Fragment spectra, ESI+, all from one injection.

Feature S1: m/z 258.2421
258.2429 999 precursor
230.2481 669 C14H32NO+ loss of CO
57.0705 306 C4H9+
240.2323 114 C15H30NO+ loss of H2O
240.2690 111
71.0860 103 C5H11+
62.0605 99 C2H8NO+
58.0658 98 C3H8N+
75.0388 81
128.9802 73
83.0854 68 C6H11+
101.9224 64
Call: Ion C15H32NO2+, likely [M+H]+ of C15H31NO2; structure open. Confidence 0.79. Elutes at 11.6 min.

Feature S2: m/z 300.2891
282.2786 999 C18H36NO+ loss of H2O
97.1012 367 C7H13+
83.0856 347 C6H11+
69.0703 322 C5H9+
57.0704 319 C4H9+
247.2425 247 C18H31+ loss of 2 H2O + NH3
89.0599 238
265.2529 226 C18H33O+ loss of H2O + NH3
95.0857 224 C7H11+
109.1012 182 C8H13+
135.1168 169 C10H15+
133.0865 99
81.0702 93 C6H9+
111.1171 76 C8H15+
121.1013 71 C9H13+
111.0801 65 C7H11O+
149.1331 61 C11H17+
114.0914 61 C6H12NO+
142.1230 58 C8H16NO+
97.0648 55 C6H9O+
156.1391 54 C9H18NO+
283.1753 53
107.0854 52 C8H11+
100.0756 52 C5H10NO+
113.0971 48 C7H13O+
55.0549 46 C4H7+
71.0860 46 C5H11+
193.7910 44
85.1012 40
Call: The ion is C18H38NO2+. Confidence 1.00. Elutes at 11.8 min.

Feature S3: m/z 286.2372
251.2007 999 C16H27O2+ loss of H2O + NH3
269.2112 567 C16H29O3+ loss of NH3
141.1276 523 C9H17O+
71.0859 407 C5H11+
57.0704 364 C4H9+
233.1899 220 C16H25O+ loss of 2 H2O + NH3
240.9101 194
135.0807 115 C9H11O+
85.0651 115 C5H9O+
121.1013 113 C9H13+
81.0703 99 C6H9+
175.0155 98
123.1168 80 C9H15+
234.1135 72
243.1176 69
69.0704 64 C5H9+
95.0857 61 C7H11+
93.0698 57 C7H9+
109.1010 52 C8H13+
55.0550 51 C4H7+
107.0856 50 C8H11+
275.7276 49
166.0024 48
119.0858 47 C9H11+
97.1013 42 C7H13+
56.0195 41
67.0550 39
Call: The ion is C16H32NO3+. Confidence 1.00. Elutes at 11.5 min.

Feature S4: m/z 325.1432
179.0856 999 C14H11+
207.1163 413 C16H15+
205.0651 230 C15H9O+
69.0703 74 C5H9+
251.1090 63
165.0710 61 C13H9+
95.0856 54 C7H11+
84.0196 52
238.9801 51
200.0294 46
91.9710 41
Call: Ion C20H21O4+, likely [M+H]+ of C20H20O4; structure open. Confidence 0.94. Elutes at 11.8 min.
Structure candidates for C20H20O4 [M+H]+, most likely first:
ethyl 9-(2-ethoxy-2-oxoethyl)fluorene-9-carboxylate, CCOC(=O)CC1(C(=O)OCC)c2ccccc2-c2ccccc21 0.30
CCOC(=O)C1(C(=O)OCC)Cc2ccccc2-c2ccccc21 (in silico) 0.08
diethyl 2-(9H-fluoren-9-yl)propanedioate, CCOC(=O)C(C(=O)OCC)C1c2ccccc2-c2ccccc21 0.07
none of these 0.55

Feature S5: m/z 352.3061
89.0598 999
133.0860 318
335.2795 306 C18H39O5+ loss of NH3
85.1013 258 C6H13+
71.0859 244 C5H11+
195.1228 242 C8H19O5+
57.0704 218 C4H9+
107.0705 90 C4H11O3+
177.1124 81
151.0968 71 C6H15O4+
73.0652 61 C4H9O+
Call: Ion C18H42NO5+, likely [M+NH4]+ of C18H38O5; structure open. Confidence 0.96. Elutes at 11.5 min.
Structure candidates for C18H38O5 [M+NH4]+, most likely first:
2-[2-[2-(2-decoxyethoxy)ethoxy]ethoxy]ethanol, CCCCCCCCCCOCCOCCOCCOCCO 0.20
2-[2-[2-[2-(8-methylnonoxy)ethoxy]ethoxy]ethoxy]ethanol, CC(C)CCCCCCCOCCOCCOCCOCCO 0.05
none of these 0.75

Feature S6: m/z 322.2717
322.2726 999 precursor
151.0966 354
89.0598 350
57.0703 336 C4H9+
71.0859 241 C5H11+
85.1014 209 C6H13+
133.0862 160
305.2678 155
99.1167 49 C7H15+
176.0338 40
239.2911 38
123.9368 38
117.0836 36
150.8988 34
82.9447 34
179.8859 34
76.0344 33
Call: The ion is C18H37NNaO2+. Class: Fatty Acyls. This ion alone may not settle the call. Confidence 0.98. Elutes at 11.8 min.

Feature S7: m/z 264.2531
107.0704 999 C4H11O3+
89.0598 732
57.0704 331 C4H9+
85.1015 330 C6H13+
159.1173 294
229.1959 290
71.0860 268 C5H11+
247.2285 116
189.1643 102
121.1012 66 C9H13+
173.1323 57
99.1167 54 C7H15+
60.9507 54
74.9997 51
69.0703 46 C5H9+
Call: Ion C14H34NO3+, likely [M+NH4]+ of C14H30O3; structure open. Confidence 0.94. Elutes at 11.3 min.
Structure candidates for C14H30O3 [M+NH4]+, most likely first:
2-(2-decoxyethoxy)ethanol, CCCCCCCCCCOCCOCCO 0.24
2-[2-(8-methylnonoxy)ethoxy]ethanol, CC(C)CCCCCCCOCCOCCO 0.08
2-[2-(7-methylnonoxy)ethoxy]ethanol, CCC(C)CCCCCCOCCOCCO 0.04
none of these 0.64

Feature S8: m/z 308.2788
89.0599 999
151.0967 754 C6H15O4+
85.1013 285 C6H13+
71.0860 266 C5H11+
57.0704 201 C4H9+
133.0859 165
98.9841 150
291.2526 94 C16H35O4+ loss of NH3
59.0497 43 C3H7O+
123.0241 42
Call: Ion C16H38NO4+, likely [M+NH4]+ of C16H34O4; structure open. Confidence 0.96. Elutes at 11.3 min.
Structure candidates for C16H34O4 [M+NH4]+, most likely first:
2-[2-(2-decoxyethoxy)ethoxy]ethanol, CCCCCCCCCCOCCOCCOCCO 0.49
2-[2-[2-(8-methylnonoxy)ethoxy]ethoxy]ethanol, CC(C)CCCCCCCOCCOCCOCCO 0.14
2-[2-[2-(3-methylnonoxy)ethoxy]ethoxy]ethanol, CCCCCCC(C)CCOCCOCCOCCO 0.06
2-[2-[2-(7-methylnonoxy)ethoxy]ethoxy]ethanol, CCC(C)CCCCCCOCCOCCOCCO 0.04
none of these 0.27

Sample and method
Instrument: Q-Exactive plus
Sample: run type: blank
Project: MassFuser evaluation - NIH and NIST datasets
